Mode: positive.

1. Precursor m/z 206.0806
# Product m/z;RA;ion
87.0066;10;C3H3O3+
91.0545;18;C7H7+
105.0689;10;C8H9+
115.0766;10;
118.0620;15;
119.0459;12;
120.0808;100;C8H10N+ (loss of C3H2O3)
121.0891;11;
122.0856;8;
123.0787;17;
123.1167;10;
128.0509;7;
129.9533;4;
132.0818;8;
132.9665;8;
134.0363;15;C8H6O2+•
144.0867;13;
145.0869;14;C10H11N+•
146.0576;32;
148.0518;8;
149.0537;10;
152.0134;8;
159.0332;12;
161.0613;9;
170.0899;10;
175.0340;22;
177.0530;7;C10H9O3+ (loss of CH3N)
182.0089;11;
188.0704;52;C11H10NO2+ (loss of H2O)
189.0063;10;
189.0550;9;
190.0249;7;
191.0565;11;C10H9NO3+•
199.9909;13;
206.0800;38;C11H12NO3+ precursor
Assignment: Composition C11H12NO3+; not identified further. Possibly formed in the source. Confidence 0.96. Eluted at 116 s.

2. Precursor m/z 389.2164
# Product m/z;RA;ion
84.0795;6;
88.0743;9;
91.0532;10;C7H7+
95.0856;15;C7H11+
107.0844;14;C8H11+
109.0997;5;C8H13+
121.0653;8;
121.0995;15;
123.0783;8;
133.1024;6;
135.1164;7;C10H15+
139.1079;6;
147.1158;7;C11H15+
149.0961;26;C10H13O+
151.0735;6;
151.1102;12;C10H15O+
163.1466;24;C12H19+
173.1329;7;
175.0320;7;
187.0412;9;
189.1253;16;
191.1426;70;C13H19O+
193.0854;21;C11H13O3+
207.1375;22;C13H19O2+
208.1456;7;
209.1519;100;C13H21O2+
210.1551;20;
211.0945;10;C11H15O4+
211.1325;5;C12H19O3+
225.1506;13;
227.1601;8;
229.0848;29;
239.0414;7;
327.1623;8;
349.1375;22;
387.2078;6;
Assignment: C19H33O8+; most likely C19H32O8 as [M+H]+. No structure assigned. Confidence 0.95. Eluted at 122 s.

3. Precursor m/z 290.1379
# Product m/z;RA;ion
160.0742;9;C10H10NO+
162.0537;3;C9H8NO2+
188.0697;12;C11H10NO2+
190.0843;2;
192.0620;2;
202.0488;2;C11H8NO3+ (loss of C5H12O)
218.0803;37;C12H12NO3+ (loss of C4H8O)
219.0851;4;
225.0790;2;
232.0980;1;
240.0999;5;C15H14NO2+ (loss of CH6O2)
242.0797;10;C14H12NO3+ (loss of C2H8O)
243.0822;1;
251.0657;4;
257.1038;2;
272.1268;21;C16H18NO3+ (loss of H2O)
273.1310;3;
290.1381;100;C16H20NO4+ precursor
Assignment: C16H20NO4+; most likely C16H19NO4 as [M+H]+. No structure assigned. Confidence 0.90. Eluted at 124 s.
Chance of each structure for C16H19NO4 [M+H]+: Balfourodine, COc1cccc2c(=O)c3c(n(C)c12)OC(C(C)(C)O)C3, p=12%; COc1cccc2c3c(c(=O)n(C)c12)CC(C(C)(C)O)O3, p=12%; COc1c2c(nc3c(OC)cccc13)OC(C)(C)C(O)C2, p=7%; COc1c2c(nc3c(OC)cccc13)OC(C(C)(C)O)C2, p=4%; other, p=65%

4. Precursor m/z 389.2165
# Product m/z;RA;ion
85.0283;11;C4H5O2+
93.0688;5;C7H9+
99.0804;4;C6H11O+
107.0861;10;
109.1015;7;C8H13+
111.0790;5;C7H11O+
119.0831;6;
121.0630;10;
121.1001;12;C9H13+
123.0798;11;C8H11O+
127.0396;4;
133.1004;4;
135.0793;14;C9H11O+
135.1177;6;
137.0966;8;
149.0963;27;C10H13O+
149.1296;11;
150.1009;4;
151.1135;6;
163.1466;13;C12H19+
173.1303;15;
175.0372;7;C10H7O3+
177.1650;5;
189.1268;18;C13H17O+
191.1414;55;C13H19O+
192.1454;7;
207.1362;17;C13H19O2+
209.1533;100;C13H21O2+
210.1551;12;
225.1461;5;
227.1648;7;
228.1633;5;
229.0863;22;
333.1261;4;
349.1401;10;
372.2686;7;
Assignment: C19H33O8+; most likely C19H32O8 as [M+H]+. No structure assigned. Confidence 0.97. Eluted at 124 s.

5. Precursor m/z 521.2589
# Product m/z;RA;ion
121.0276;14;C7H5O2+
121.0641;11;C8H9O+
121.1000;5;C9H13+
123.0793;4;C8H11O+
135.0793;4;C9H11O+
138.0900;5;
149.0953;13;C10H13O+
149.1326;5;C11H17+
151.1112;4;C10H15O+
153.0892;3;
163.1481;10;C12H19+
173.1321;7;C13H17+
191.1423;27;C13H19O+
192.1466;4;
209.1531;100;C13H21O2+
210.1562;12;
223.0954;23;C12H15O4+
227.1635;15;C13H23O3+
259.0972;5;
265.0808;6;
367.1406;3;
385.1474;5;
Assignment: C24H41O12+; most likely C24H40O12 as [M+H]+. No structure assigned. Confidence 0.94. Eluted at 124 s.

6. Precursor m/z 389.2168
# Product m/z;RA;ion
95.0865;4;
99.0800;6;C6H11O+
107.0852;5;C8H11+
109.0648;3;
109.1023;4;
121.0607;5;
121.1001;12;C9H13+
123.0804;6;C8H11O+
133.1009;4;C10H13+
135.0812;6;
138.0974;3;
147.1163;4;C11H15+
149.0954;22;C10H13O+
149.1291;6;
150.0997;4;
151.1123;7;
163.1472;8;C12H19+
173.1304;10;
175.0372;7;C10H7O3+
191.1425;51;C13H19O+
192.1435;6;
193.1547;3;
209.1531;100;C13H21O2+
210.1584;14;
211.1664;4;
225.1467;3;
227.1650;8;
229.0870;15;
349.1412;6;
Assignment: C19H33O8+; most likely C19H32O8 as [M+H]+. No structure assigned. Class: Fatty Acyls. Confidence 0.93. Eluted at 125 s.

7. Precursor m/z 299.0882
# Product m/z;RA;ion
114.0903;7;C6H12NO+
132.1012;100;C6H14NO2+
133.1075;5;
175.0398;6;
194.0091;15;C9H8NS2+
299.0888;28;C13H19N2O2S2+ precursor
Assignment: C13H19N2O2S2+; most likely C13H18N2O2S2 as [M+H]+. No structure assigned. Confidence 0.98. Eluted at 137 s.
Chance of each structure for C13H18N2O2S2 [M+H]+: OCCN(CCO)CCSc1nc2ccccc2s1 (in silico), p=21%; other, p=79%

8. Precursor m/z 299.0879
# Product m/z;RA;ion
88.0758;4;C4H10NO+
114.0901;4;C6H12NO+
132.1011;100;C6H14NO2+
133.1039;8;
175.0404;4;
194.0081;15;C9H8NS2+
299.0882;19;C13H19N2O2S2+ precursor
Assignment: C13H19N2O2S2+; most likely C13H18N2O2S2 as [M+H]+. No structure assigned. Confidence 0.99. Eluted at 138 s.
Chance of each structure for C13H18N2O2S2 [M+H]+: OCCN(CCO)CCSc1nc2ccccc2s1 (in silico), p=21%; other, p=79%

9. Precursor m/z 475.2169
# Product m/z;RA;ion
85.0288;5;C4H5O2+
86.0939;7;
95.0839;7;
107.0851;13;C8H11+
109.0228;4;
121.0651;8;C8H9O+
121.1001;9;C9H13+
123.0804;4;C8H11O+
127.0404;5;
131.0848;5;C10H11+
133.0998;4;
135.0804;5;C9H11O+
145.0485;6;C6H9O4+
149.0951;20;C10H13O+
149.1332;4;
150.1004;6;
151.1103;15;C10H15O+
153.0904;8;C9H13O2+
161.0638;4;
163.1465;9;C12H19+
173.1313;12;C13H17+
174.1348;5;
177.1634;4;
191.1422;44;C13H19O+
192.1501;4;
195.1723;4;
209.1535;100;C13H21O2+
210.1552;20;
211.1664;6;
227.1654;14;
229.0831;12;
230.0895;5;
251.0635;4;
290.1614;4;
472.2099;7;
473.2023;8;
Assignment: C22H35O11+; most likely C22H34O11 as [M+H]+. No structure assigned. Confidence 0.91. Eluted at 145 s.

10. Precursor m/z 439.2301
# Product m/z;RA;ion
185.1146;5;C8H18NaO3+
193.0481;1;C10H9O4+
200.0476;1;
203.0521;21;C6H12NaO6+
204.0564;2;
259.0945;1;
259.1656;1;C15H24NaO2+
275.1300;1;
318.1391;1;
436.7247;1;
437.2118;1;
439.2307;100;C21H36NaO8+ precursor
Assignment: C21H36NaO8+; most likely C21H36O8 as [M+Na]+. No structure assigned. Confidence 0.98. Eluted at 146 s.

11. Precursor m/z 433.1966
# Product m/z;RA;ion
116.0479;7;
121.0645;9;C8H9O+
122.0605;6;C7H8NO+
132.0421;5;
134.0596;100;C8H8NO+
135.0621;16;
138.0896;7;
151.1106;3;
152.0690;6;C8H10NO2+
165.1016;4;C9H13N2O+
181.0457;3;
296.1141;25;C17H16N2O3+•
415.1765;3;
431.1578;3;
433.1962;36;C22H29N2O7+ precursor
Assignment: C22H29N2O7+; most likely C22H28N2O7 as [M+H]+. No structure assigned. Confidence 0.94. Eluted at 149 s.
Chance of each structure for C22H28N2O7 [M+H]+: CNc1ccccc1C(=O)OCC1OC(Oc2ccc(CCN)cc2)C(O)C(O)C1O (in silico), p=19%; other, p=81%

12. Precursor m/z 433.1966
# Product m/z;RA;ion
121.0640;5;C8H9O+
122.0595;4;C7H8NO+
134.0595;100;C8H8NO+
135.0622;8;
138.0919;3;
152.0684;5;
296.1131;32;C17H16N2O3+•
415.1886;4;
433.1966;48;C22H29N2O7+ precursor
Assignment: C22H29N2O7+; most likely C22H28N2O7 as [M+H]+. No structure assigned. Confidence 0.99. Eluted at 152 s.
Chance of each structure for C22H28N2O7 [M+H]+: CNc1ccccc1C(=O)OCC1OC(Oc2ccc(CCN)cc2)C(O)C(O)C1O (in silico), p=19%; other, p=81%

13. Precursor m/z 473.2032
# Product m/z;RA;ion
81.0332;11;C5H5O+
85.0275;13;C4H5O2+
85.0631;5;
87.0075;5;C3H3O3+
105.0190;5;
109.0293;14;
115.0523;5;
119.0840;4;
123.0787;8;
127.0385;100;C6H7O3+
128.0424;11;
131.0856;5;C10H11+
159.1172;5;
175.1461;3;
179.1433;14;
189.0531;4;
193.1566;4;
203.1074;5;
207.1364;18;C13H19O2+
211.1690;5;C13H23O2+
213.0383;27;C9H9O6+
225.1468;27;C13H21O3+
226.1511;8;
229.0842;29;C14H13O3+
230.0898;6;
231.0503;37;
231.0998;4;
243.0999;6;C15H15O3+
245.1095;4;
249.0617;4;
277.1823;3;
455.1522;4;
455.1923;48;
456.1977;15;
471.1916;6;
473.2007;7;C22H33O11+ precursor
Assignment: Composition C22H33O11+; not identified further. Confidence 0.97. Eluted at 158 s.

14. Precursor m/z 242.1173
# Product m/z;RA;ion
77.0369;5;
79.0536;3;
93.0684;3;
98.9771;7;
105.0327;100;C7H5O+
106.0365;5;
110.9721;3;
119.0851;4;
124.9924;4;
131.0484;26;C9H7O+
143.0567;4;
144.0568;5;
145.0635;10;C10H9O+ (loss of C5H7NO)
157.0619;5;
158.9933;11;
173.0578;10;
174.9896;4;
175.0400;6;
177.0541;5;
181.0492;4;
185.0594;7;C12H9O2+ (loss of C3H7N)
186.0567;4;
187.0372;16;
187.0712;3;
187.8194;3;
189.0555;46;
197.0641;8;
201.0564;12;
203.0837;5;
212.0826;5;
213.0541;4;
224.1076;37;
225.1106;6;
227.0648;5;
228.0808;4;
231.0683;9;
Assignment: Composition C15H16NO2+; not identified further. Confidence 0.94. Eluted at 159 s.

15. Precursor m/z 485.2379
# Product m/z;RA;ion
81.0691;7;C6H9+
85.0277;18;C4H5O2+
87.0072;8;C3H3O3+
93.0683;8;
95.0845;16;C7H11+
105.0175;47;C3H5O4+
105.0685;10;C8H9+
107.0846;14;C8H11+
109.0275;6;C6H5O2+
109.0647;7;C7H9O+
109.1004;12;C8H13+
119.0841;19;C9H11+
121.1006;12;C9H13+
123.1168;8;C9H15+
125.0964;14;C8H13O+
127.0390;32;C6H7O3+
133.1008;15;C10H13+
135.1162;30;C10H15+
145.0485;23;C6H9O4+
145.1001;30;C11H13+
147.1167;9;C11H15+
159.1161;26;C12H15+
161.1318;34;C12H17+
162.1340;7;
163.1107;11;C11H15O+
175.1482;11;C13H19+
191.1776;16;C14H23+
201.1635;63;C15H21+
202.1682;8;
219.1739;100;C15H23O+
220.1783;16;
229.0856;7;C14H13O3+
231.0489;12;C9H11O7+
249.0605;30;C9H13O8+
259.0968;26;
467.2250;10;C24H35O9+ (loss of H2O)
Assignment: Composition C24H37O10+; not identified further. Confidence 0.99. Eluted at 165 s.

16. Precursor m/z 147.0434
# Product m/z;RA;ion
91.0545;13;C7H7+ (loss of C2O2)
104.0123;3;
105.0666;2;
106.0046;6;
119.0478;19;C8H7O+ (loss of CO)
119.0835;5;
124.0124;12;
130.0548;5;
135.1170;3;
147.0439;100;C9H7O2+ precursor
Assignment: Composition C9H7O2+; not identified further. Confidence 0.99. Eluted at 175 s.

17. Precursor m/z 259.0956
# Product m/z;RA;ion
145.0673;1;
161.0603;1;
171.0798;1;
173.0585;1;C11H9O2+ (loss of C4H6O2)
177.0533;1;
189.0540;5;C11H9O3+ (loss of C4H6O)
201.0527;5;C12H9O3+ (loss of C3H6O)
202.0262;1;
202.0523;1;
203.0331;2;C11H7O4+ (loss of C4H8)
203.0650;1;
205.0492;5;C11H9O4+ (loss of C4H6)
213.0530;3;C13H9O3+ (loss of C2H6O)
215.0679;2;
217.0488;5;C12H9O4+ (loss of C3H6)
218.0505;1;
226.0605;1;
227.0673;10;
228.0749;2;
229.0480;25;C13H9O4+ (loss of C2H6)
229.0848;2;C14H13O3+ (loss of CH2O)
230.0504;2;
231.1004;1;
241.0855;1;C15H13O3+ (loss of H2O)
243.0621;2;
243.0986;1;
244.0706;5;
245.0770;1;
259.0960;100;C15H15O4+ precursor
Assignment: C15H15O4+; most likely C15H14O4 as [M+H]+. No structure assigned. Confidence 0.90. Eluted at 185 s.
Chance of each structure for C15H14O4 [M+H]+: Xanthoxyletin, COc1c2c(cc3oc(=O)ccc13)OC(C)(C)C=C2, p=24%; 5-Methoxyseselin, COc1cc2c(c3oc(=O)ccc13)C=CC(C)(C)O2, p=7%; other, p=69%

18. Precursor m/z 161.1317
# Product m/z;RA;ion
79.0545;3;C6H7+ (loss of C6H10)
81.0687;13;C6H9+ (loss of C6H8)
82.0739;1;
91.0536;3;C7H7+ (loss of C5H10)
93.0673;4;
95.0862;4;
99.9286;1;
103.0550;1;
105.0694;36;C8H9+ (loss of C4H8)
106.0705;2;
107.0839;2;
117.0660;2;
119.0844;25;C9H11+ (loss of C3H6)
129.0698;2;
131.0828;2;
133.0702;2;
133.1009;9;C10H13+ (loss of C2H4)
134.1047;1;
138.1301;2;
156.0641;2;
161.1317;100;C12H17+ precursor
Assignment: Composition C12H17+; not identified further. Confidence 0.99. Eluted at 185 s.

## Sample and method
Organism: Citrus sinensis
MS platform: maXis 4G
Study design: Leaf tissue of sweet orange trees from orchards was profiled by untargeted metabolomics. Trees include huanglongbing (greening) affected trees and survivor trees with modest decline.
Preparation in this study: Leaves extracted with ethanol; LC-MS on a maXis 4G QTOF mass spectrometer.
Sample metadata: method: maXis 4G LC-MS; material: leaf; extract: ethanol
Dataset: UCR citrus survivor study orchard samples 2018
